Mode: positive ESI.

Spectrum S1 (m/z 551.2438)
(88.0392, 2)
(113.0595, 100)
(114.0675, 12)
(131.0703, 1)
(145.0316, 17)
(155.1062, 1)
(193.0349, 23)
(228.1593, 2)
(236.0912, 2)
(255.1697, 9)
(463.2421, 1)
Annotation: Unknown. tR 318 s.

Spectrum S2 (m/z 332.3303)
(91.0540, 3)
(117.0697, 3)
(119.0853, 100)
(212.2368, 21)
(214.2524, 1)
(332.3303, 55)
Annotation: The ion is C23H42N+. Likely class: Benzene and substituted derivatives. tR 320 s.
Assigned peaks: 119.0853 = C9H11+; 212.2368 = C14H30N+; 332.3303 = precursor

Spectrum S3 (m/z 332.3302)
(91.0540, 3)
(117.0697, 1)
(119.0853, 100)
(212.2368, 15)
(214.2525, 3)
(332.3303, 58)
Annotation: The ion is C23H42N+. tR 326 s.
Assigned peaks: 119.0853 = C9H11+; 212.2368 = C14H30N+; 332.3303 = precursor

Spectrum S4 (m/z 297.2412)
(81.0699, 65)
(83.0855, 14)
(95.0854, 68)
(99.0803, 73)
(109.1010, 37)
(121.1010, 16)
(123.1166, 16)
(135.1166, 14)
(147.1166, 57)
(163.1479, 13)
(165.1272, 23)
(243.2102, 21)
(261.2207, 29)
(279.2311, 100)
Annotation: The ion is C18H33O3+. tR 327 s.
Assigned peaks: 81.0699 = C6H9+; 83.0855 = C6H11+; 95.0854 = C7H11+; 99.0803 = C6H11O+; 109.1010 = C8H13+; 121.1010 = C9H13+; 123.1166 = C9H15+; 135.1166 = C10H15+; 147.1166 = C11H15+; 163.1479 = C12H19+; 165.1272 = C11H17O+; 243.2102 = C18H27+; 261.2207 = C18H29O+; 279.2311 = C18H31O2+

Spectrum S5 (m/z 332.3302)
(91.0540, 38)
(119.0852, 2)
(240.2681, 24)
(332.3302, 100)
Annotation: [M]+ of C23H42N: Benzyl-dimethyl-tetradecylammonium, CCCCCCCCCCCCCC[N+](C)(C)Cc1ccccc1, or an isomer much like it. tR 332 s.
Assigned peaks: 91.0540 = C7H7+; 119.0852 = C9H11+; 240.2681 = C16H34N+; 332.3302 = precursor
Ranked candidates for C23H42N [M]+: Benzyl-dimethyl-tetradecylammonium, CCCCCCCCCCCCCC[N+](C)(C)Cc1ccccc1: 99%; something else: 1%

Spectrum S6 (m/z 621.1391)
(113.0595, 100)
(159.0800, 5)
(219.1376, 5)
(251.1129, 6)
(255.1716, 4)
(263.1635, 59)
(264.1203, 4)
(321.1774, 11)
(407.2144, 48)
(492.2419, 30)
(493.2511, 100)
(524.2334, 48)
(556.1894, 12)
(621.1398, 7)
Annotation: Unknown. tR 336 s.

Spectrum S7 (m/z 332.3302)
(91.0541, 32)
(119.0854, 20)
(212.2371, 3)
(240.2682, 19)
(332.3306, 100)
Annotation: The ion is C23H42N+. tR 344 s.
Assigned peaks: 91.0541 = C7H7+; 119.0854 = C9H11+; 212.2371 = C14H30N+; 240.2682 = C16H34N+; 332.3306 = precursor

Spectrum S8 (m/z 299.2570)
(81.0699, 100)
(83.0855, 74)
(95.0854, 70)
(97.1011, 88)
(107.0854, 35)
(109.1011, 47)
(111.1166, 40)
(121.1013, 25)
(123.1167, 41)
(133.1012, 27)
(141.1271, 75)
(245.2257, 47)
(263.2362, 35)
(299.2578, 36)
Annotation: The ion is C18H35O3+. tR 352 s.
Assigned peaks: 81.0699 = C6H9+; 83.0855 = C6H11+; 95.0854 = C7H11+; 97.1011 = C7H13+; 107.0854 = C8H11+; 109.1011 = C8H13+; 111.1166 = C8H15+; 121.1013 = C9H13+; 123.1167 = C9H15+; 133.1012 = C10H13+; 141.1271 = C9H17O+; 245.2257 = C18H29+; 263.2362 = C18H31O+; 299.2578 = precursor

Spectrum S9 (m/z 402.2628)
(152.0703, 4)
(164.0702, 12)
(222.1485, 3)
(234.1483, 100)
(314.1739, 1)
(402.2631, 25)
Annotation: C24H36NO4+; most likely C24H35NO4 as [M+H]+. No structure assigned. tR 360 s.
Assigned peaks: 152.0703 = C8H10NO2+; 164.0702 = C9H10NO2+; 234.1483 = C14H20NO2+; 402.2631 = precursor

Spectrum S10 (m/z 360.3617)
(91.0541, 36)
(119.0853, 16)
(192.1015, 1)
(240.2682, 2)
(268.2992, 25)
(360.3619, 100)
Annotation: [M]+ of C25H46N: Cetalkonium, CCCCCCCCCCCCCCCC[N+](C)(C)Cc1ccccc1, or an isomer much like it. Likely class: Benzene and substituted derivatives. tR 367 s.
Assigned peaks: 91.0541 = C7H7+; 119.0853 = C9H11+; 240.2682 = C16H34N+; 268.2992 = C18H38N+; 360.3619 = precursor
Ranked candidates for C25H46N [M]+: Cetalkonium, CCCCCCCCCCCCCCCC[N+](C)(C)Cc1ccccc1: 97%; something else: 3%

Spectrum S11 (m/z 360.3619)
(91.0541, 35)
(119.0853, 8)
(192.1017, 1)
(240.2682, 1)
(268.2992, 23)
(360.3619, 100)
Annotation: The ion is C25H46N+. Likely class: Benzene and substituted derivatives. tR 373 s.
Assigned peaks: 91.0541 = C7H7+; 119.0853 = C9H11+; 268.2992 = C18H38N+; 360.3619 = precursor

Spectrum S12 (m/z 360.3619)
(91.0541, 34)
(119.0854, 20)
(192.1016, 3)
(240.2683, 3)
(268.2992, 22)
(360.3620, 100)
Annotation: The ion is C25H46N+. tR 379 s.
Assigned peaks: 91.0541 = C7H7+; 119.0854 = C9H11+; 240.2683 = C16H34N+; 268.2992 = C18H38N+; 360.3620 = precursor

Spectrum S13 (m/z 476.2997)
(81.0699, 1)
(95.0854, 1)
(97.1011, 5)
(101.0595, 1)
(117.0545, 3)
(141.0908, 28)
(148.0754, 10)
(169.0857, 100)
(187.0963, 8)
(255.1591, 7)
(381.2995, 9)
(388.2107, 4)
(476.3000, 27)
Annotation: Best ion formula, uncertain: C27H42NO6+. tR 385 s.
Assigned peaks: 97.1011 = C7H13+; 141.0908 = C8H13O2+; 148.0754 = C9H10NO+; 169.0857 = C9H13O3+; 187.0963 = C9H15O4+; 255.1591 = C14H23O4+; 388.2107 = C22H30NO5+; 476.3000 = precursor

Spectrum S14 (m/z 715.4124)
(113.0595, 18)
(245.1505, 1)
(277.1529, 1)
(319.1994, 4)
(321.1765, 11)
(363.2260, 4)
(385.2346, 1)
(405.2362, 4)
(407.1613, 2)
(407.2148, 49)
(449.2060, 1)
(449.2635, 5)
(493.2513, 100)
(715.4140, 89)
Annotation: No annotation. tR 390 s.

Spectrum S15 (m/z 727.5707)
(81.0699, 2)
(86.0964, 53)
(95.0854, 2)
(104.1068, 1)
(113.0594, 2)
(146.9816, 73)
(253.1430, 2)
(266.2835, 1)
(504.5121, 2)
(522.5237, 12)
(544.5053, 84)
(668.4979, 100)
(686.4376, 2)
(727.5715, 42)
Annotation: C39H81N2NaO6P+; most likely C39H81N2O6P as [M+Na]+. No structure assigned. tR 399 s.
Assigned peaks: 86.0964 = C5H12N+; 146.9816 = C2H5NaO4P+; 522.5237 = C34H68NO2+; 544.5053 = C34H67NNaO2+; 668.4979 = C36H72NNaO6P+; 727.5715 = precursor

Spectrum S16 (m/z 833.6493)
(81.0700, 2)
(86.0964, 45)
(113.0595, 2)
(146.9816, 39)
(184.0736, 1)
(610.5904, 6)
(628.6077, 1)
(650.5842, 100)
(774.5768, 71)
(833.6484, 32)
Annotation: C47H91N2NaO6P+; most likely C47H91N2O6P as [M+Na]+. No structure assigned. tR 399 s.
Assigned peaks: 86.0964 = C5H12N+; 146.9816 = C2H5NaO4P+; 774.5768 = C44H82NNaO6P+; 833.6484 = precursor

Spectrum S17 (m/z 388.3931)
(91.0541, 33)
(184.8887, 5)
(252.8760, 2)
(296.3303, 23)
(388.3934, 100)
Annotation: [M]+ of C27H50N: N-Benzyldimethylstearyl ammonium, CCCCCCCCCCCCCCCCCC[N+](C)(C)Cc1ccccc1, or an isomer much like it. Likely class: Benzene and substituted derivatives. tR 412 s.
Assigned peaks: 91.0541 = C7H7+; 296.3303 = C20H42N+; 388.3934 = precursor
Ranked candidates for C27H50N [M]+: N-Benzyldimethylstearyl ammonium, CCCCCCCCCCCCCCCCCC[N+](C)(C)Cc1ccccc1: 95%; something else: 5%

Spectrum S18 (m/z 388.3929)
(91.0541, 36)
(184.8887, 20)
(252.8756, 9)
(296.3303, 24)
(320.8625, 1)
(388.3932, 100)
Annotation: [M]+ of C27H50N: N-Benzyldimethylstearyl ammonium, CCCCCCCCCCCCCCCCCC[N+](C)(C)Cc1ccccc1, or an isomer much like it. tR 425 s.
Assigned peaks: 91.0541 = C7H7+; 296.3303 = C20H42N+; 388.3932 = precursor
Ranked candidates for C27H50N [M]+: N-Benzyldimethylstearyl ammonium, CCCCCCCCCCCCCCCCCC[N+](C)(C)Cc1ccccc1: 91%; something else: 9%

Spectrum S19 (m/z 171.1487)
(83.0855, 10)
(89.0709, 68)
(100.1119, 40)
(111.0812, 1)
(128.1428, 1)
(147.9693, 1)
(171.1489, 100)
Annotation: C9H19N2O+; most likely C9H18N2O as [M+H]+. No structure assigned. tR 444 s.
Assigned peaks: 83.0855 = C6H11+; 89.0709 = C3H9N2O+; 100.1119 = C6H14N+; 171.1489 = precursor
Ranked candidates for C9H18N2O [M+H]+: 1-Cyclohexyl-3-ethylurea, CCNC(=O)NC1CCCCC1: 24%; 2-amino-N-cyclohexylpropanamide, CC(N)C(=O)NC1CCCCC1: 7%; something else: 69%

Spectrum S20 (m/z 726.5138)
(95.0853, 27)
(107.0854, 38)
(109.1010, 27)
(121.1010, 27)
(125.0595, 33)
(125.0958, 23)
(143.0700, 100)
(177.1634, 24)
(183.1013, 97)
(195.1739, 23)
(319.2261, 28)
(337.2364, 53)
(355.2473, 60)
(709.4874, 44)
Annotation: The ion is C40H72NO10+. tR 449 s.
Assigned peaks: 95.0853 = C7H11+; 107.0854 = C8H11+; 109.1010 = C8H13+; 121.1010 = C9H13+; 125.0595 = C7H9O2+; 125.0958 = C8H13O+; 143.0700 = C7H11O3+; 177.1634 = C13H21+; 183.1013 = C10H15O3+; 195.1739 = C13H23O+; 319.2261 = C20H31O3+; 337.2364 = C20H33O4+; 355.2473 = C20H35O5+; 709.4874 = C40H69O10+

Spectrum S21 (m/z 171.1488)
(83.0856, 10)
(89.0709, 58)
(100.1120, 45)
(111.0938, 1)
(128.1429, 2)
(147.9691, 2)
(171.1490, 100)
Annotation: C9H19N2O+; most likely C9H18N2O as [M+H]+. No structure assigned. tR 451 s.
Assigned peaks: 83.0856 = C6H11+; 89.0709 = C3H9N2O+; 100.1120 = C6H14N+; 128.1429 = C8H18N+; 171.1490 = precursor
Ranked candidates for C9H18N2O [M+H]+: 1-Cyclohexyl-3-ethylurea, CCNC(=O)NC1CCCCC1: 24%; 2-amino-N-cyclohexylpropanamide, CC(N)C(=O)NC1CCCCC1: 7%; something else: 69%

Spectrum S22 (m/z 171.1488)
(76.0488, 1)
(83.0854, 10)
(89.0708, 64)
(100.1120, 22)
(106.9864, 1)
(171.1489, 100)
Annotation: C9H19N2O+; most likely C9H18N2O as [M+H]+. No structure assigned. tR 464 s.
Assigned peaks: 83.0854 = C6H11+; 89.0708 = C3H9N2O+; 100.1120 = C6H14N+; 171.1489 = precursor
Ranked candidates for C9H18N2O [M+H]+: 1-Cyclohexyl-3-ethylurea, CCNC(=O)NC1CCCCC1: 24%; 2-amino-N-cyclohexylpropanamide, CC(N)C(=O)NC1CCCCC1: 7%; something else: 69%

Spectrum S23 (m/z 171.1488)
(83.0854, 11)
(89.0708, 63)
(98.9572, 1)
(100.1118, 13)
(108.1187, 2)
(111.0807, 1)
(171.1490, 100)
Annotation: C9H19N2O+; most likely C9H18N2O as [M+H]+. No structure assigned. tR 470 s.
Assigned peaks: 83.0854 = C6H11+; 89.0708 = C3H9N2O+; 100.1118 = C6H14N+; 171.1490 = precursor
Ranked candidates for C9H18N2O [M+H]+: 1-Cyclohexyl-3-ethylurea, CCNC(=O)NC1CCCCC1: 24%; 2-amino-N-cyclohexylpropanamide, CC(N)C(=O)NC1CCCCC1: 7%; something else: 69%

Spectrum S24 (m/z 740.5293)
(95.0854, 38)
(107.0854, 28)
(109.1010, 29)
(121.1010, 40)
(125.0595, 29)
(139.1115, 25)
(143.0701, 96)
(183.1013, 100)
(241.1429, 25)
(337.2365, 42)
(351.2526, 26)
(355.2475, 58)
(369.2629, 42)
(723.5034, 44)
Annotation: C41H74NO10+; most likely C41H70O10 as [M+NH4]+. No structure assigned. tR 471 s.
Assigned peaks: 95.0854 = C7H11+; 107.0854 = C8H11+; 109.1010 = C8H13+; 121.1010 = C9H13+; 125.0595 = C7H9O2+; 139.1115 = C9H15O+; 143.0701 = C7H11O3+; 183.1013 = C10H15O3+; 241.1429 = C13H21O4+; 337.2365 = C20H33O4+; 351.2526 = C21H35O4+; 355.2475 = C20H35O5+; 369.2629 = C21H37O5+; 723.5034 = C41H71O10+

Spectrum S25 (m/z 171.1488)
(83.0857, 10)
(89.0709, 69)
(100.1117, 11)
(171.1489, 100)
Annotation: C9H19N2O+; most likely C9H18N2O as [M+H]+. No structure assigned. tR 480 s.
Assigned peaks: 83.0857 = C6H11+; 89.0709 = C3H9N2O+; 100.1117 = C6H14N+; 171.1489 = precursor
Ranked candidates for C9H18N2O [M+H]+: 1-Cyclohexyl-3-ethylurea, CCNC(=O)NC1CCCCC1: 24%; 2-amino-N-cyclohexylpropanamide, CC(N)C(=O)NC1CCCCC1: 7%; something else: 69%

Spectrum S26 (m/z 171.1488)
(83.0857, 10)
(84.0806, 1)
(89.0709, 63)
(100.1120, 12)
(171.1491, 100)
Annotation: C9H19N2O+; most likely C9H18N2O as [M+H]+. No structure assigned. tR 487 s.
Assigned peaks: 83.0857 = C6H11+; 89.0709 = C3H9N2O+; 100.1120 = C6H14N+; 171.1491 = precursor
Ranked candidates for C9H18N2O [M+H]+: 1-Cyclohexyl-3-ethylurea, CCNC(=O)NC1CCCCC1: 24%; 2-amino-N-cyclohexylpropanamide, CC(N)C(=O)NC1CCCCC1: 7%; something else: 69%

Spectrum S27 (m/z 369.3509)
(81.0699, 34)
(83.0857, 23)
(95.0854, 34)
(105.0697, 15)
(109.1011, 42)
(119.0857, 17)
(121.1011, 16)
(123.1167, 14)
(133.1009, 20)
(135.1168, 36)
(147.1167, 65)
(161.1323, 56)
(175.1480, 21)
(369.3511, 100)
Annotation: The ion is C27H45+. tR 502 s.
Assigned peaks: 81.0699 = C6H9+; 83.0857 = C6H11+; 95.0854 = C7H11+; 105.0697 = C8H9+; 109.1011 = C8H13+; 119.0857 = C9H11+; 121.1011 = C9H13+; 123.1167 = C9H15+; 133.1009 = C10H13+; 135.1168 = C10H15+; 147.1167 = C11H15+; 161.1323 = C12H17+; 175.1480 = C13H19+; 369.3511 = precursor

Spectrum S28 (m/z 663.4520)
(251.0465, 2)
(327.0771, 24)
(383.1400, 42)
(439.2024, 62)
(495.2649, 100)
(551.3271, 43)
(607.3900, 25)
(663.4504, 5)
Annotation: The ion is C42H64O4P+. tR 515 s.
Assigned peaks: 327.0771 = C18H16O4P+; 383.1400 = C22H24O4P+; 439.2024 = C26H32O4P+; 495.2649 = C30H40O4P+; 551.3271 = C34H48O4P+; 607.3900 = C38H56O4P+; 663.4504 = precursor

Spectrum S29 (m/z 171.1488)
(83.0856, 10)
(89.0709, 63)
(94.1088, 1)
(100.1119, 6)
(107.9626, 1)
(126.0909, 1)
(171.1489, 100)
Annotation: C9H19N2O+; most likely C9H18N2O as [M+H]+. No structure assigned. tR 525 s.
Assigned peaks: 83.0856 = C6H11+; 89.0709 = C3H9N2O+; 100.1119 = C6H14N+; 171.1489 = precursor
Ranked candidates for C9H18N2O [M+H]+: 2-amino-N-cyclohexylpropanamide, CC(N)C(=O)NC1CCCCC1: 8%; 2-(methylamino)-N-(1-methylcyclopentyl)acetamide, CNCC(=O)NC1(C)CCCC1: 4%; 1-Cyclohexyl-3-ethylurea, CCNC(=O)NC1CCCCC1: 4%; something else: 84%

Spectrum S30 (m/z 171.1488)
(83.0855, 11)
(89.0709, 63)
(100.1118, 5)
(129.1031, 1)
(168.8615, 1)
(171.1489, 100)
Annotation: C9H19N2O+; most likely C9H18N2O as [M+H]+. No structure assigned. tR 558 s.
Assigned peaks: 83.0855 = C6H11+; 89.0709 = C3H9N2O+; 100.1118 = C6H14N+; 171.1489 = precursor
Ranked candidates for C9H18N2O [M+H]+: 2-amino-N-cyclohexylpropanamide, CC(N)C(=O)NC1CCCCC1: 8%; 2-(methylamino)-N-(1-methylcyclopentyl)acetamide, CNCC(=O)NC1(C)CCCC1: 4%; 1-Cyclohexyl-3-ethylurea, CCNC(=O)NC1CCCCC1: 4%; something else: 84%

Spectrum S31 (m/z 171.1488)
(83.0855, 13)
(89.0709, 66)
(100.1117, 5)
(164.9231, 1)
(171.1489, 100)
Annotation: C9H19N2O+; most likely C9H18N2O as [M+H]+. No structure assigned. tR 575 s.
Assigned peaks: 83.0855 = C6H11+; 89.0709 = C3H9N2O+; 100.1117 = C6H14N+; 171.1489 = precursor
Ranked candidates for C9H18N2O [M+H]+: 2-amino-N-cyclohexylpropanamide, CC(N)C(=O)NC1CCCCC1: 8%; 2-(methylamino)-N-(1-methylcyclopentyl)acetamide, CNCC(=O)NC1(C)CCCC1: 4%; 1-Cyclohexyl-3-ethylurea, CCNC(=O)NC1CCCCC1: 4%; something else: 84%

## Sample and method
Sample origin: Homo sapiens
Instrument: Q Exactive
Sample: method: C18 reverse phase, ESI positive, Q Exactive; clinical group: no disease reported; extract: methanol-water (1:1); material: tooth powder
Dataset: phase2 1000 teeth
Repository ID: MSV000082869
